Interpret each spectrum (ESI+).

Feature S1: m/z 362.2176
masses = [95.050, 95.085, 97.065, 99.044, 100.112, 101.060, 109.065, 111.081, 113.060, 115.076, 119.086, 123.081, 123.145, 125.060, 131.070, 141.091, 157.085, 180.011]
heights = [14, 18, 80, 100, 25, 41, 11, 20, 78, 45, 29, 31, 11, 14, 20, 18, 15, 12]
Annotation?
The ion is C17H32NO7+. (p = 0.97). It comes off at 2.9 min.
Annotated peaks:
157.085 C8H13O3+
141.091 C8H13O2+
131.070 C6H11O3+
125.060 C7H9O2+
123.081 C8H11O+
119.086 C9H11+
115.076 C6H11O2+
113.060 C6H9O2+
111.081 C7H11O+
109.065 C7H9O+
101.060 C5H9O2+
99.044 C5H7O2+
97.065 C6H9O+
95.085 C7H11+
95.050 C6H7O+

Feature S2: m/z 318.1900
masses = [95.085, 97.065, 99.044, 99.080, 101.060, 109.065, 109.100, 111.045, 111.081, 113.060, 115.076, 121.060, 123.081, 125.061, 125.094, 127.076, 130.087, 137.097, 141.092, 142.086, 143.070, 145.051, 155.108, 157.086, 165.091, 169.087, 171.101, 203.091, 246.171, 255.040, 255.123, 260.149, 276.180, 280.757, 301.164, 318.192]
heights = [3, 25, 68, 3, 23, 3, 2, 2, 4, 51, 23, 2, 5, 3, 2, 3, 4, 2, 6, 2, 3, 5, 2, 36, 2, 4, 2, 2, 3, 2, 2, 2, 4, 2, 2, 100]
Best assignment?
Ion C15H28NO6+, likely [M+NH4]+ of C15H24O6; structure open. (p = 0.92). It comes off at 3.1 min.
Annotated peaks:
318.192 precursor
157.086 C8H13O3+
145.051 C6H9O4+
143.070 C7H11O3+
141.092 C8H13O2+
127.076 C7H11O2+
125.061 C7H9O2+
123.081 C8H11O+
115.076 C6H11O2+
113.060 C6H9O2+
111.081 C7H11O+
109.065 C7H9O+
101.060 C5H9O2+
99.044 C5H7O2+
97.065 C6H9O+
95.085 C7H11+

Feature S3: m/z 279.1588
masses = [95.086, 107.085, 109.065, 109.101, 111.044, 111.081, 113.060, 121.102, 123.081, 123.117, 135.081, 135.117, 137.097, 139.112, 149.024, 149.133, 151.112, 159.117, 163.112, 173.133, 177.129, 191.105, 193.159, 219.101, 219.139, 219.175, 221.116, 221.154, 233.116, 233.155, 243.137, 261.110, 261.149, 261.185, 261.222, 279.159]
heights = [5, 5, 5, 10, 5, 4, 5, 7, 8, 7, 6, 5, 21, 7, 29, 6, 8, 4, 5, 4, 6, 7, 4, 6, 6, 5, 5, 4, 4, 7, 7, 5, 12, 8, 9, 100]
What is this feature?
The ion is C16H23O4+. (p = 1.00). It comes off at 3.2 min.
Annotated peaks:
279.159 precursor
261.149 C16H21O3+ (H2O lost)
243.137 C16H19O2+ (2 H2O lost)
221.154 C14H21O2+ (C2H2O2 lost)
221.116 C13H17O3+ (C3H6O lost)
219.139 C14H19O2+ (C2H4O2 lost)
219.101 C13H15O3+ (C3H8O lost)
193.159 C13H21O+ (C3H2O3 lost)
173.133 C13H17+
163.112 C11H15O+
159.117 C12H15+
151.112 C10H15O+
149.133 C11H17+
149.024 C8H5O3+
139.112 C9H15O+
137.097 C9H13O+
135.117 C10H15+
135.081 C9H11O+
123.117 C9H15+
123.081 C8H11O+
121.102 C9H13+
113.060 C6H9O2+
111.081 C7H11O+
111.044 C6H7O2+
109.101 C8H13+
109.065 C7H9O+
107.085 C8H11+
95.086 C7H11+

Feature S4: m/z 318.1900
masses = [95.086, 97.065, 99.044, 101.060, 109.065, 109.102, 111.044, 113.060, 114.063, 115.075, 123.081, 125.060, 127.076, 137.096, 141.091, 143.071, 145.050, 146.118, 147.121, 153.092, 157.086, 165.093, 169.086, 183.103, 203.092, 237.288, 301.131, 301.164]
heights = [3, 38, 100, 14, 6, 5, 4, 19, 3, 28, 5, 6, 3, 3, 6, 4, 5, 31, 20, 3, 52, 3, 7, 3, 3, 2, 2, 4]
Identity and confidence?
The ion is C15H28NO6+. (p = 0.99). It comes off at 3.2 min.
Annotated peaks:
169.086 C9H13O3+
157.086 C8H13O3+
145.050 C6H9O4+
143.071 C7H11O3+
141.091 C8H13O2+
125.060 C7H9O2+
123.081 C8H11O+
115.075 C6H11O2+
113.060 C6H9O2+
111.044 C6H7O2+
109.102 C8H13+
109.065 C7H9O+
101.060 C5H9O2+
99.044 C5H7O2+
97.065 C6H9O+

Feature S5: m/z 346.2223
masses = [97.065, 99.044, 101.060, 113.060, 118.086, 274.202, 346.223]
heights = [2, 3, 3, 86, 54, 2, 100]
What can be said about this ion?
The ion is C17H32NO6+. (p = 0.98). It comes off at 3.3 min.
Annotated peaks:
346.223 precursor
113.060 C6H9O2+

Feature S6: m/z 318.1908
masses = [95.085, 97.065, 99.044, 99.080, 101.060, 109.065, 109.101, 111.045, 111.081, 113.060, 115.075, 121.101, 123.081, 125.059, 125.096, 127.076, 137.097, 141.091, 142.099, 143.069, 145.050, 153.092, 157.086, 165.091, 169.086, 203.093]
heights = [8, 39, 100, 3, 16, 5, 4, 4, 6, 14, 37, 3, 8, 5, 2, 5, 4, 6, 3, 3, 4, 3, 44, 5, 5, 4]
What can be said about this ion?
Ion C15H28NO6+, likely [M+NH4]+ of C15H24O6; structure open. (p = 0.93). It comes off at 3.4 min.
Annotated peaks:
169.086 C9H13O3+
165.091 C10H13O2+
157.086 C8H13O3+
145.050 C6H9O4+
141.091 C8H13O2+
137.097 C9H13O+
127.076 C7H11O2+
125.059 C7H9O2+
123.081 C8H11O+
115.075 C6H11O2+
113.060 C6H9O2+
111.081 C7H11O+
111.045 C6H7O2+
109.065 C7H9O+
101.060 C5H9O2+
99.044 C5H7O2+
97.065 C6H9O+
95.085 C7H11+

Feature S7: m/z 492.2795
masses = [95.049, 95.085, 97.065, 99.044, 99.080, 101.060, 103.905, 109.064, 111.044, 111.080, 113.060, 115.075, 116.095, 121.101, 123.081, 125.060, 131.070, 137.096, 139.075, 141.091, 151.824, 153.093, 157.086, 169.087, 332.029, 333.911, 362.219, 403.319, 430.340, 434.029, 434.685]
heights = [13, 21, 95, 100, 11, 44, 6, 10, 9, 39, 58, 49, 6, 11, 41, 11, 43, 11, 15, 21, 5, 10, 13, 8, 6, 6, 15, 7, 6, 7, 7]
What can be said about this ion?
The ion is C23H42NO10+. (p = 0.95). It comes off at 3.4 min.
Annotated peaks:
362.219 C17H32NO7+
169.087 C9H13O3+
157.086 C8H13O3+
141.091 C8H13O2+
139.075 C8H11O2+
137.096 C9H13O+
131.070 C6H11O3+
125.060 C7H9O2+
123.081 C8H11O+
121.101 C9H13+
115.075 C6H11O2+
113.060 C6H9O2+
111.080 C7H11O+
111.044 C6H7O2+
109.064 C7H9O+
101.060 C5H9O2+
99.080 C6H11O+
99.044 C5H7O2+
97.065 C6H9O+
95.085 C7H11+
95.049 C6H7O+

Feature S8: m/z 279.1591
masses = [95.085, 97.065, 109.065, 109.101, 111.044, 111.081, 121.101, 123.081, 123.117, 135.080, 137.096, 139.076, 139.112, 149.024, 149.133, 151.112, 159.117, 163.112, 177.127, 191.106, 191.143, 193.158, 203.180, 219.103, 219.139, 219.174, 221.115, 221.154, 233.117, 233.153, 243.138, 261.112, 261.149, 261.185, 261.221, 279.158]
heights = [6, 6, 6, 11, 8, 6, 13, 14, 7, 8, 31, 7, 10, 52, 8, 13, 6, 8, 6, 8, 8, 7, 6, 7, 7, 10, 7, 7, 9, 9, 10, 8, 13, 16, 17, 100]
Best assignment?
Ion C16H23O4+, likely [M+H]+ of C16H22O4; structure open. (p = 0.94). It comes off at 3.6 min.
Annotated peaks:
279.158 precursor
261.149 C16H21O3+ (H2O lost)
243.138 C16H19O2+ (2 H2O lost)
233.153 C15H21O2+ (CH2O2 lost)
233.117 C14H17O3+ (C2H6O lost)
221.154 C14H21O2+ (C2H2O2 lost)
219.139 C14H19O2+ (C2H4O2 lost)
219.103 C13H15O3+ (C3H8O lost)
193.158 C13H21O+ (C3H2O3 lost)
191.143 C13H19O+ (C3H4O3 lost)
177.127 C12H17O+
163.112 C11H15O+
159.117 C12H15+
151.112 C10H15O+
149.133 C11H17+
149.024 C8H5O3+
139.112 C9H15O+
139.076 C8H11O2+
137.096 C9H13O+
135.080 C9H11O+
123.117 C9H15+
123.081 C8H11O+
121.101 C9H13+
111.081 C7H11O+
111.044 C6H7O2+
109.101 C8H13+
109.065 C7H9O+
97.065 C6H9O+
95.085 C7H11+
Possible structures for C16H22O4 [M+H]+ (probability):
Dibutyl phthalate, CCCCOC(=O)c1ccccc1C(=O)OCCCC, p=12%
Octyl hydrogen phthalate, CCCCCCCCOC(=O)c1ccccc1C(=O)O, p=5%
none of these, p=83%

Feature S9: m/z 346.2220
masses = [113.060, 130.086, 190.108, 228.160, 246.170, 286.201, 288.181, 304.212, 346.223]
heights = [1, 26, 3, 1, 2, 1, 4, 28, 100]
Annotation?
Ion formula probably C17H32NO6+. (p = 0.72). It comes off at 3.6 min.
Annotated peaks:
346.223 precursor
304.212 C15H30NO5+ (C2H2O lost)
288.181 C14H26NO5+ (C3H6O lost)
286.201 C15H28NO4+ (C2H4O2 lost)
246.170 C12H24NO4+
190.108 C8H16NO4+
130.086 C6H12NO2+

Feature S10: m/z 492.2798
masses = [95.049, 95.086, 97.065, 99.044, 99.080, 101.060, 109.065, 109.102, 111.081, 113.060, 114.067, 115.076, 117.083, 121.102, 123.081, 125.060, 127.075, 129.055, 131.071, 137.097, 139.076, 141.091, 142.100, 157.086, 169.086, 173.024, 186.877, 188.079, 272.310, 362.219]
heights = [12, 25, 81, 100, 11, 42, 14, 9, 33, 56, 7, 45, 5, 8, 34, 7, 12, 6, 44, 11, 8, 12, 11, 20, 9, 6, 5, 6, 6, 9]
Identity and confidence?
The ion is C23H42NO10+. (p = 0.95). It comes off at 3.6 min.
Annotated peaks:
362.219 C17H32NO7+
169.086 C9H13O3+
157.086 C8H13O3+
141.091 C8H13O2+
139.076 C8H11O2+
137.097 C9H13O+
131.071 C6H11O3+
129.055 C6H9O3+
127.075 C7H11O2+
125.060 C7H9O2+
123.081 C8H11O+
121.102 C9H13+
115.076 C6H11O2+
113.060 C6H9O2+
111.081 C7H11O+
109.102 C8H13+
109.065 C7H9O+
101.060 C5H9O2+
99.080 C6H11O+
99.044 C5H7O2+
97.065 C6H9O+
95.086 C7H11+
95.049 C6H7O+

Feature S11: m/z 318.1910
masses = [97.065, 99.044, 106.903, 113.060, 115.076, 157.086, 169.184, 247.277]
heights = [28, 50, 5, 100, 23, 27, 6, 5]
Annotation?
Ion C15H28NO6+, likely [M+NH4]+ of C15H24O6; structure open. (p = 0.86). It comes off at 3.7 min.
Annotated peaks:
157.086 C8H13O3+
115.076 C6H11O2+
113.060 C6H9O2+
99.044 C5H7O2+
97.065 C6H9O+

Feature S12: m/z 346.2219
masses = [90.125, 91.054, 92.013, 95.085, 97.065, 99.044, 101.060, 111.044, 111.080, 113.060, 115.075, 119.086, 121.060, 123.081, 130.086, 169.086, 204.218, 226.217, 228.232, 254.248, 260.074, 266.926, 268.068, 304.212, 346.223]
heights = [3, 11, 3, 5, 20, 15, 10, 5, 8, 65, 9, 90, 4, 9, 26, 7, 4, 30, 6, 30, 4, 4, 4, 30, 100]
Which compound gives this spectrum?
The ion is C17H32NO6+. (p = 0.96). It comes off at 3.8 min.
Annotated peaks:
346.223 precursor
304.212 C15H30NO5+ (C2H2O lost)
228.232 C14H30NO+
226.217 C14H28NO+
169.086 C9H13O3+
123.081 C8H11O+
119.086 C9H11+
115.075 C6H11O2+
113.060 C6H9O2+
111.080 C7H11O+
111.044 C6H7O2+
101.060 C5H9O2+
99.044 C5H7O2+
97.065 C6H9O+
95.085 C7H11+
91.054 C7H7+

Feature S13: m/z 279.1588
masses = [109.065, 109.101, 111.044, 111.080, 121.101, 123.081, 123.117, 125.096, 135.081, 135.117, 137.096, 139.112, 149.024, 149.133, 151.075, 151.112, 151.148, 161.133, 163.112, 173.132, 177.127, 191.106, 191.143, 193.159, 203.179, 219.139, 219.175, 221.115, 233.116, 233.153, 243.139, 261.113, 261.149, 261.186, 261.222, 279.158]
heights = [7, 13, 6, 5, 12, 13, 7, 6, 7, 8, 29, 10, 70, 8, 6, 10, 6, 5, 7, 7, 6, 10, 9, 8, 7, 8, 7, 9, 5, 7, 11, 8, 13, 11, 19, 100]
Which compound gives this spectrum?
The ion is C16H23O4+. (p = 1.00). It comes off at 4.0 min.
Annotated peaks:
279.158 precursor
261.149 C16H21O3+ (H2O lost)
243.139 C16H19O2+ (2 H2O lost)
233.153 C15H21O2+ (CH2O2 lost)
233.116 C14H17O3+ (C2H6O lost)
219.139 C14H19O2+ (C2H4O2 lost)
193.159 C13H21O+ (C3H2O3 lost)
191.143 C13H19O+ (C3H4O3 lost)
177.127 C12H17O+
163.112 C11H15O+
161.133 C12H17+
151.148 C11H19+
151.112 C10H15O+
151.075 C9H11O2+
149.133 C11H17+
149.024 C8H5O3+
139.112 C9H15O+
137.096 C9H13O+
135.117 C10H15+
135.081 C9H11O+
125.096 C8H13O+
123.117 C9H15+
123.081 C8H11O+
121.101 C9H13+
111.080 C7H11O+
111.044 C6H7O2+
109.101 C8H13+
109.065 C7H9O+

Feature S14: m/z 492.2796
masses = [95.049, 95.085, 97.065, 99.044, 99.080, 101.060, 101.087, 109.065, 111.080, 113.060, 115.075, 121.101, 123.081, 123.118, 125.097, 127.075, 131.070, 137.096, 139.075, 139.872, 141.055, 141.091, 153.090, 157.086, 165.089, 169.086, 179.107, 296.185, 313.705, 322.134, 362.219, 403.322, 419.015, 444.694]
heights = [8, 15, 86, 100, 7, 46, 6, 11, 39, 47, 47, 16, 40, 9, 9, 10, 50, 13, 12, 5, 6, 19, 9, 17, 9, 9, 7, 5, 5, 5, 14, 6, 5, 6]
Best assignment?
The ion is C23H42NO10+. (p = 0.95). It comes off at 4.0 min.
Annotated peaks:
362.219 C17H32NO7+
296.185 C16H26NO4+
179.107 C11H15O2+
169.086 C9H13O3+
157.086 C8H13O3+
141.091 C8H13O2+
141.055 C7H9O3+
139.075 C8H11O2+
137.096 C9H13O+
131.070 C6H11O3+
127.075 C7H11O2+
125.097 C8H13O+
123.081 C8H11O+
121.101 C9H13+
115.075 C6H11O2+
113.060 C6H9O2+
111.080 C7H11O+
109.065 C7H9O+
101.060 C5H9O2+
99.080 C6H11O+
99.044 C5H7O2+
97.065 C6H9O+
95.085 C7H11+
95.049 C6H7O+

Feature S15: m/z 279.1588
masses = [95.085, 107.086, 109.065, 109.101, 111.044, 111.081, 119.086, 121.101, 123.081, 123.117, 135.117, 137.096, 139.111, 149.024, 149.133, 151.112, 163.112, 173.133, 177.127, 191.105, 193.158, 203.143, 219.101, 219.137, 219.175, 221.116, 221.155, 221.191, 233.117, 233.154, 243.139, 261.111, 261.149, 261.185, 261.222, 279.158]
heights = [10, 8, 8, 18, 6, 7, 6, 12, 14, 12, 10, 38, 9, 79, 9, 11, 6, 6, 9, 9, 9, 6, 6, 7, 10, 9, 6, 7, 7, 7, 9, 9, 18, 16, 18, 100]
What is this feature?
The ion is C16H23O4+. Class: Benzene and substituted derivatives. (p = 1.00). It comes off at 4.1 min.
Annotated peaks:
279.158 precursor
261.149 C16H21O3+ (H2O lost)
243.139 C16H19O2+ (2 H2O lost)
233.154 C15H21O2+ (CH2O2 lost)
233.117 C14H17O3+ (C2H6O lost)
219.137 C14H19O2+ (C2H4O2 lost)
219.101 C13H15O3+ (C3H8O lost)
203.143 C14H19O+ (C2H4O3 lost)
193.158 C13H21O+ (C3H2O3 lost)
177.127 C12H17O+
173.133 C13H17+
163.112 C11H15O+
151.112 C10H15O+
149.133 C11H17+
149.024 C8H5O3+
139.111 C9H15O+
137.096 C9H13O+
135.117 C10H15+
123.117 C9H15+
123.081 C8H11O+
121.101 C9H13+
119.086 C9H11+
111.081 C7H11O+
111.044 C6H7O2+
109.101 C8H13+
109.065 C7H9O+
107.086 C8H11+
95.085 C7H11+

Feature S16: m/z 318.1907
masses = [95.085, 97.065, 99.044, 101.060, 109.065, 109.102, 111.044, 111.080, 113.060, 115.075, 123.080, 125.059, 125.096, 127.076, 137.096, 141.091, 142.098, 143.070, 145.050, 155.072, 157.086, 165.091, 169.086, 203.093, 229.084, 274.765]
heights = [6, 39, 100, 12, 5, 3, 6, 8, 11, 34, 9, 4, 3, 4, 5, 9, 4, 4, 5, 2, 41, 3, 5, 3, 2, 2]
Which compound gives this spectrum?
Ion C15H28NO6+, likely [M+NH4]+ of C15H24O6; structure open. (p = 0.93). It comes off at 4.1 min.
Annotated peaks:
169.086 C9H13O3+
157.086 C8H13O3+
145.050 C6H9O4+
143.070 C7H11O3+
141.091 C8H13O2+
137.096 C9H13O+
127.076 C7H11O2+
123.080 C8H11O+
115.075 C6H11O2+
113.060 C6H9O2+
111.080 C7H11O+
111.044 C6H7O2+
109.065 C7H9O+
101.060 C5H9O2+
99.044 C5H7O2+
97.065 C6H9O+
95.085 C7H11+

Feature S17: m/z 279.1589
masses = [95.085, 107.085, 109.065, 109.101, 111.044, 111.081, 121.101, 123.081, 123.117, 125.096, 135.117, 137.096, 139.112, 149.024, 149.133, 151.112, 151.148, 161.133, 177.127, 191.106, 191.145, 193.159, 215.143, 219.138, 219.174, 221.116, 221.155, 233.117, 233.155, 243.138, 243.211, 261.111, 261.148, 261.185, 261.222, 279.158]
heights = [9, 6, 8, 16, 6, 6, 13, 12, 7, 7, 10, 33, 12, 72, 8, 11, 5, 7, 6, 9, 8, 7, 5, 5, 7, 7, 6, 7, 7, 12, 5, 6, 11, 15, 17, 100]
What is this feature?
Ion C16H23O4+, likely [M+H]+ of C16H22O4; structure open. (p = 0.91). It comes off at 4.3 min.
Annotated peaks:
279.158 precursor
261.148 C16H21O3+ (H2O lost)
243.138 C16H19O2+ (2 H2O lost)
233.117 C14H17O3+ (C2H6O lost)
221.116 C13H17O3+ (C3H6O lost)
219.138 C14H19O2+ (C2H4O2 lost)
215.143 C15H19O+ (CH2O2 + H2O lost)
193.159 C13H21O+ (C3H2O3 lost)
191.106 C12H15O2+ (C4H8O2 lost)
177.127 C12H17O+
161.133 C12H17+
151.148 C11H19+
151.112 C10H15O+
149.133 C11H17+
149.024 C8H5O3+
139.112 C9H15O+
137.096 C9H13O+
135.117 C10H15+
125.096 C8H13O+
123.117 C9H15+
123.081 C8H11O+
121.101 C9H13+
111.081 C7H11O+
111.044 C6H7O2+
109.101 C8H13+
109.065 C7H9O+
107.085 C8H11+
95.085 C7H11+
Possible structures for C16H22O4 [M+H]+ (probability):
Dibutyl phthalate, CCCCOC(=O)c1ccccc1C(=O)OCCCC, p=30%
Diisobutyl phthalate, CC(C)COC(=O)c1ccccc1C(=O)OCC(C)C, p=7%
MEHP, CCCCC(CC)COC(=O)c1ccccc1C(=O)O, p=6%
Octyl hydrogen phthalate, CCCCCCCCOC(=O)c1ccccc1C(=O)O, p=5%
none of these, p=52%

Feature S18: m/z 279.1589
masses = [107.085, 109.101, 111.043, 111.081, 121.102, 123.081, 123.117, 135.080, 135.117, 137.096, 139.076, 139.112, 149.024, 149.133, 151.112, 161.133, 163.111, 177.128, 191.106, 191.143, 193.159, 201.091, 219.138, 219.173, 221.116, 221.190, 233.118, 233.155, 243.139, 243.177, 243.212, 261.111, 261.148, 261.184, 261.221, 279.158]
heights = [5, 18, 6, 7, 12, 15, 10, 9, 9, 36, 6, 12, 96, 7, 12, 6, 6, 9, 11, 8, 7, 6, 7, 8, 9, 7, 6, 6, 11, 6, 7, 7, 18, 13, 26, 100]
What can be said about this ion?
The ion is C16H23O4+. Class: Benzene and substituted derivatives. (p = 1.00). It comes off at 4.5 min.
Annotated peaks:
279.158 precursor
261.148 C16H21O3+ (H2O lost)
243.139 C16H19O2+ (2 H2O lost)
233.118 C14H17O3+ (C2H6O lost)
219.138 C14H19O2+ (C2H4O2 lost)
201.091 C13H13O2+ (C3H10O2 lost)
193.159 C13H21O+ (C3H2O3 lost)
191.143 C13H19O+ (C3H4O3 lost)
191.106 C12H15O2+ (C4H8O2 lost)
177.128 C12H17O+
163.111 C11H15O+
161.133 C12H17+
151.112 C10H15O+
149.133 C11H17+
149.024 C8H5O3+
139.112 C9H15O+
139.076 C8H11O2+
137.096 C9H13O+
135.117 C10H15+
135.080 C9H11O+
123.117 C9H15+
123.081 C8H11O+
121.102 C9H13+
111.081 C7H11O+
111.043 C6H7O2+
109.101 C8H13+

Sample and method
Sample origin: Homo sapiens
Acquired on: LTQ Orbitrap Velos
Study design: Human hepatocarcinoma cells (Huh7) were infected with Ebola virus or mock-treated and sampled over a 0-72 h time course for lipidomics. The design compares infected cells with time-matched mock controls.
Sample metadata: method: lipidomics LC-MS/MS positive mode, LTQ Orbitrap Velos; treatment: Ebola virus infection; extract: chloroform/methanol lipid phase (MPLEx); time: 24 h; material: hepatocarcinoma cell line cells
Study: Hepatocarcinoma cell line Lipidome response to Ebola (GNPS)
